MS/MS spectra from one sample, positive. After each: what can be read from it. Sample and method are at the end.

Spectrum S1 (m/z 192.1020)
106.0660/42 (C7H8N+ loss of C4H6O2)
107.0730/45 (C7H9N+•)
108.0811/75 (C7H10N+ loss of C4H4O2)
116.0504/18 (C8H6N+ loss of C3H8O2)
120.0439/18 (C7H6NO+ loss of C4H8O)
134.0595/99 (C8H8NO+ loss of C3H6O)
135.0436/24 (C8H7O2+ loss of C3H7N)
144.0455/25
149.0834/94 (C9H11NO+•)
150.0914/306 (C9H12NO+ loss of C2H2O)
151.0971/33
162.0564/59
164.0709/21 (C9H10NO2+ loss of C2H4)
173.0695/93
174.0886/41
181.0737/64
182.0785/22
192.1021/1000 (C11H14NO2+ precursor)
-> The ion is C11H14NO2+. (p = 0.99). Elutes at 2.3 min.

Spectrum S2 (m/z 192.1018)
106.0667/24
107.0740/49
108.0811/67 (C7H10N+ loss of C4H4O2)
119.0863/16 (C9H11+ loss of C2H3NO2)
120.0443/19 (C7H6NO+ loss of C4H8O)
128.0489/14 (C9H6N+ loss of C2H8O2)
132.0823/30
134.0602/127 (C8H8NO+ loss of C3H6O)
145.0995/16
149.0835/112 (C9H11NO+•)
150.0915/299 (C9H12NO+ loss of C2H2O)
151.0953/36
162.0568/22
164.0701/19 (C9H10NO2+ loss of C2H4)
173.0689/161
174.0902/31 (C11H12NO+ loss of H2O)
181.0731/78
192.1017/1000 (C11H14NO2+ precursor)
-> The ion is C11H14NO2+. (p = 0.99). Elutes at 2.4 min.

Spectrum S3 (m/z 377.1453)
172.0872/144 (C10H10N3+)
200.0812/48 (C11H10N3O+ loss of C6H11NO5)
216.0782/146 (C13H12O3+•)
243.0871/1000
244.0901/109
377.1463/288 (C17H21N4O6+ precursor)
-> Riboflavin, Cc1cc2nc3c(=O)[nH]c(=O)nc-3n(CC(O)C(O)C(O)CO)c2cc1C; C17H20N4O6, [M+H]+. No standard was run. Likely class: Pteridines and derivatives. (p = 0.92). Elutes at 2.7 min.
Chance of each structure for C17H20N4O6 [M+H]+: Riboflavin, Cc1cc2nc3c(=O)[nH]c(=O)nc-3n(CC(O)C(O)C(O)CO)c2cc1C (92%); not listed (8%)

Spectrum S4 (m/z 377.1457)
172.0861/207 (C10H10N3+)
200.0823/56 (C11H10N3O+ loss of C6H11NO5)
216.0762/117
243.0877/1000 (C12H11N4O2+ loss of C5H10O4)
244.0899/125
359.1319/43
377.1452/199 (C17H21N4O6+ precursor)
-> Formula C17H20N4O6, ion [M+H]+. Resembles Riboflavin (Cc1cc2nc3c(=O)[nH]c(=O)nc-3n(CC(O)C(O)C(O)CO)c2cc1C) but not peak for peak; possibly an isomer. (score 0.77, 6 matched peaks). Elutes at 2.7 min.

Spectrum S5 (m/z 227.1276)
105.0709/425
107.0487/159 (C7H7O+ loss of C5H12O3)
107.0848/529 (C8H11+ loss of C4H8O4)
119.0856/379 (C9H11+ loss of C3H8O4)
123.0798/193 (C8H11O+ loss of C4H8O3)
129.0696/258 (C10H9+ loss of C2H10O4)
131.0855/1000 (C10H11+ loss of C2H8O4)
132.0893/220
133.1006/203
137.0965/300 (C9H13O+ loss of C3H6O3)
145.0999/448
147.0816/291
149.0961/683 (C10H13O+ loss of C2H6O3)
163.1107/290 (C11H15O+ loss of CH2O2 + H2O)
165.0910/165 (C10H13O2+ loss of C2H6O2)
167.1067/182 (C10H15O2+ loss of C2H4O2)
183.1017/167
191.1059/263 (C12H15O2+ loss of 2 H2O)
-> Level 3: C12H18O4 | [M+H]+ | 12-hydroxyjasmonic acid or isomer | O=C(O)CC1CCC(=O)C1CC=CCCO. Elutes at 2.7 min.

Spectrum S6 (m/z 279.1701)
103.0544/84 (C8H7+ loss of C7H16N2O3)
105.0695/47 (C8H9+ loss of C7H14N2O3)
120.0807/1000 (C8H10N+ loss of C7H13NO3)
121.0837/82
146.0253/41
149.0592/79 (C9H9O2+ loss of C6H14N2O)
164.0332/44 (C8H6NO3+ loss of C7H17N)
166.0865/164 (C9H12NO2+ loss of C6H11NO)
-> Likely formula C15H22N2O3 ([M+H]+, ion C15H23N2O3+). Likely class: Carboxylic acids and derivatives. (p = 0.96). Elutes at 2.8 min.
Chance of each structure for C15H22N2O3 [M+H]+: 2-(pentylcarbamoylamino)-3-phenylpropanoic acid, CCCCCNC(=O)NC(Cc1ccccc1)C(=O)O (6%); 2-(6-aminohexanoylamino)-3-phenylpropanoic acid, NCCCCCC(=O)NC(Cc1ccccc1)C(=O)O (in silico) (4%); 2-(pentan-3-ylcarbamoylamino)-3-phenylpropanoic acid, CCC(CC)NC(=O)NC(Cc1ccccc1)C(=O)O (3%); not listed (87%)

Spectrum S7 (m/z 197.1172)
95.0494/176 (C6H7O+ loss of C5H10O2)
105.0692/273 (C8H9+ loss of C3H8O3)
107.0484/162 (C7H7O+ loss of C4H10O2)
107.0851/237 (C8H11+ loss of C3H6O3)
109.0666/221
109.1006/339 (C8H13+ loss of C3H4O3)
113.0602/123 (C6H9O2+ loss of C5H8O)
119.0838/171
121.0640/130 (C8H9O+ loss of C3H8O2)
122.0719/264 (C8H10O+•)
133.1017/221
135.0802/103 (C9H11O+ loss of C2H6O2)
137.0968/1000 (C9H13O+ loss of C2H4O2)
138.0982/147
149.0926/103
151.1110/273 (C10H15O+ loss of CH2O2)
163.0750/115 (C10H11O2+ loss of CH6O)
179.1089/183
-> The ion is C11H17O3+. (p = 0.99). Elutes at 2.8 min.

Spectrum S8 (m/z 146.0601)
117.0574/617 (C8H7N+•)
118.0648/1000 (C8H8N+ loss of CO)
119.0678/140
-> The ion is C9H8NO+. (p = 1.00). Elutes at 3.0 min.

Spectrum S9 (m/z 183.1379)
95.0855/135 (C7H11+ loss of C4H8O2)
105.0700/180 (C8H9+ loss of C3H10O2)
106.0746/43
119.0857/124 (C9H11+ loss of C2H8O2)
121.1013/160
123.1174/1000 (C9H15+ loss of C2H4O2)
124.1203/115
137.0950/46
147.1162/68 (C11H15+ loss of 2 H2O)
-> The ion is C11H19O2+. (p = 1.00). Elutes at 3.2 min.

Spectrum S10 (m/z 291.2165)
95.0860/219 (C7H11+ loss of C8H20O5)
107.0849/193 (C8H11+ loss of C7H20O5)
109.1013/366 (C8H13+ loss of C7H18O5)
119.0858/98 (C9H11+ loss of C6H20O5)
121.1008/449
135.1172/243 (C10H15+ loss of C5H16O5)
137.1323/241 (C10H17+ loss of C5H14O5)
145.1013/117
159.1148/127
163.1100/132
175.1457/145
177.1629/1000 (C13H21+ loss of C2H10O5)
178.1671/135
181.1225/105
192.1381/127
201.1634/360 (C15H21+ loss of H10O5)
219.1746/337 (C15H23O+ loss of H8O4)
226.0492/103
-> Likely formula C15H30O5 ([M+H]+, ion C15H31O5+). (p = 0.96). Elutes at 3.3 min.

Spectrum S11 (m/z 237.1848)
95.0517/138
95.0864/970 (C7H11+ loss of C8H14O2)
96.0886/173
107.0852/675 (C8H11+ loss of C7H14O2)
109.1009/1000 (C8H13+ loss of C7H12O2)
110.1068/257
119.0869/247
120.0866/171
121.1002/845
123.1174/196 (C9H15+ loss of C6H10O2)
133.1036/205
135.1148/182
137.0970/132 (C9H13O+ loss of C6H12O)
137.1319/445 (C10H17+ loss of C5H8O2)
145.1008/503
177.1631/204 (C13H21+ loss of C2H4O2)
183.1157/135
219.1723/134
-> The ion is C15H25O2+. (p = 1.00). Elutes at 3.4 min.

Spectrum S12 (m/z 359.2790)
95.0851/597 (C7H11+)
107.0852/1000 (C8H11+)
109.0638/360 (C7H9O+)
109.1012/847 (C8H13+)
121.1015/775
123.1166/362 (C9H15+)
131.0861/453 (C10H11+)
133.1025/528
135.0815/363
135.1150/694
149.1338/472
163.1492/524
169.0857/389 (C9H13O3+ loss of C11H26O2)
185.1657/563
189.1263/374 (C13H17O+ loss of C7H22O4)
189.1613/411
245.2269/471 (C18H29+ loss of C2H10O5)
305.2440/457
-> The ion is C20H39O5+. (p = 0.96). Elutes at 3.6 min.

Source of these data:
Source: Atta texana
Mass spectrometer: maXis
Setting: fungus garden layer A
Method: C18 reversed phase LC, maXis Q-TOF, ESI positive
Extract: dichloromethane-methanol (2:1)
Material: fungus garden
Project: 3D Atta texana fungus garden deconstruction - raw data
